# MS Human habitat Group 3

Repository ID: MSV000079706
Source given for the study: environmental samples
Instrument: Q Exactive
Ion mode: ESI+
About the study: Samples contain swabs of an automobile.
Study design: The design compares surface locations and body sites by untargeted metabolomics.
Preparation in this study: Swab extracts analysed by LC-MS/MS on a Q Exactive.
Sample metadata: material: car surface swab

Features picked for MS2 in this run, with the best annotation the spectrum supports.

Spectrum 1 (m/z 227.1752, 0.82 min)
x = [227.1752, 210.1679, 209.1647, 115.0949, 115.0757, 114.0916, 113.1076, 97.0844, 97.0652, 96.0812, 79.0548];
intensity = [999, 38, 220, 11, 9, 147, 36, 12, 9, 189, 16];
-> Ion formula C12H23N2O2+; adduct and structure open.
Annotated peaks: m/z 79.0548 C6H7+; m/z 96.0812 C6H10N+; m/z 113.1076 C6H13N2+; m/z 114.0916 C6H12NO+; m/z 115.0757 C6H11O2+; m/z 209.1647 C12H21N2O+ (H2O lost); m/z 227.1752 C12H23N2O2+ precursor

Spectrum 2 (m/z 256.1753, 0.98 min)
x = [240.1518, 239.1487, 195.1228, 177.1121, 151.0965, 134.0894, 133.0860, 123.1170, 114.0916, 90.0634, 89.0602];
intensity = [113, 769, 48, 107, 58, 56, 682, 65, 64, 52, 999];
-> C10H22O6, seen as [M+NH4]+; assigned to pentaethylene glycol, OCCOCCOCCOCCOCCO.
Possible structures for C10H22O6 [M+NH4]+ (probability): pentaethylene glycol, OCCOCCOCCOCCOCCO 0.90; other 0.10
Annotated peaks: m/z 89.0602 C4H9O2+; m/z 123.1170 C9H15+; m/z 151.0965 C6H15O4+; m/z 177.1121 C8H17O4+ (C2H9NO2 lost); m/z 195.1228 C8H19O5+ (C2H7NO lost); m/z 239.1487 C10H23O6+ (NH3 lost)

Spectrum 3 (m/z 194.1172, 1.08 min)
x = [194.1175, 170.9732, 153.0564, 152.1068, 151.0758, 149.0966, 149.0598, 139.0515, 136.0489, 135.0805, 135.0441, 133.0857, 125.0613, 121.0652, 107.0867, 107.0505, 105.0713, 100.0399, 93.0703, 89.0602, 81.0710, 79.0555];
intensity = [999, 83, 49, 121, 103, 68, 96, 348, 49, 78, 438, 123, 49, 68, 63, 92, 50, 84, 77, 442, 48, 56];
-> Ion formula C11H16NO2+; adduct and structure open.
Possible structures for C11H15NO2 [M+H]+ (probability): 3,4-Methylenedioxy-N-methylamphetamine (MDMA), CNC(C)Cc1ccc2c(c1)OCO2 0.07; 3-amino-5-propan-2-yl-2,3-dihydro-1-benzofuran-4-ol, CC(C)c1ccc2c(c1O)C(N)CO2 0.05; 4-amino-8-ethyl-3,4-dihydro-2H-chromen-5-ol, CCc1ccc(O)c2c1OCCC2N 0.03; other 0.85
Annotated peaks: m/z 81.0710 C6H9+; m/z 93.0703 C7H9+; m/z 100.0399 C4H6NO2+ (C7H10 lost); m/z 107.0867 C8H11+ (C3H5NO2 lost); m/z 121.0652 C8H9O+ (C3H7NO lost); m/z 135.0441 C8H7O2+ (C3H9N lost); m/z 135.0805 C9H11O+ (C2H5NO lost); m/z 149.0598 C9H9O2+ (C2H7N lost); m/z 149.0966 C10H13O+ (CH3NO lost); m/z 151.0758 C9H11O2+ (C2H5N lost); m/z 152.1068 C9H14NO+ (C2H2O lost); m/z 194.1175 C11H16NO2+ precursor

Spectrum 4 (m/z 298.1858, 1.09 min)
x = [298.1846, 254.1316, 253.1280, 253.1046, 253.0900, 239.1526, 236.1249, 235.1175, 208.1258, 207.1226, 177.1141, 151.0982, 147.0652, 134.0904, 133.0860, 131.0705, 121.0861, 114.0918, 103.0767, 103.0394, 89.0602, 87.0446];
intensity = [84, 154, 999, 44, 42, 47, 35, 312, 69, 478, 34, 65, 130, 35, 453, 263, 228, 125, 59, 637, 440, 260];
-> Likely formula C12H24O7 ([M+NH4]+, ion C12H28NO7+). Class: Carboxylic acids and derivatives.
Possible structures for C12H24O7 [M+NH4]+ (probability): CCOC(=O)COCCOCCOCCOCCO 0.48; other 0.52
Annotated peaks: m/z 87.0446 C4H7O2+; m/z 89.0602 C4H9O2+; m/z 103.0394 C4H7O3+; m/z 121.0861 C5H13O3+; m/z 131.0705 C6H11O3+; m/z 147.0652 C6H11O4+; m/z 207.1226 C9H19O5+ (C3H9NO2 lost); m/z 235.1175 C10H19O6+ (C2H9NO lost); m/z 253.1280 C10H21O7+ (C2H7N lost); m/z 298.1846 C12H28NO7+ precursor

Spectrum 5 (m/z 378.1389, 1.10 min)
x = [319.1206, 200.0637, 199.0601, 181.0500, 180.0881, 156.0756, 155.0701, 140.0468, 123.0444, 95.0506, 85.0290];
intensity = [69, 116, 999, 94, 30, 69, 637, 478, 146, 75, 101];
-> [M+NH4]+ of C15H20O10: Glucosyringic acid, COc1cc(C(=O)O)cc(OC)c1OC1OC(CO)C(O)C(O)C1O, or an isomer much like it. Class: Tannins.
Possible structures for C15H20O10 [M+NH4]+ (probability): Glucosyringic acid, COc1cc(C(=O)O)cc(OC)c1OC1OC(CO)C(O)C(O)C1O 0.40; Benzoic acid + 1O, 2MeO, O-Hex, COc1cc(C(=O)OC2OC(CO)C(O)C(O)C2O)cc(OC)c1O 0.12; other 0.48
Annotated peaks: m/z 85.0290 C4H5O2+; m/z 123.0444 C7H7O2+; m/z 140.0468 C7H8O3+•; m/z 155.0701 C8H11O3+; m/z 181.0500 C9H9O4+; m/z 199.0601 C9H11O5+
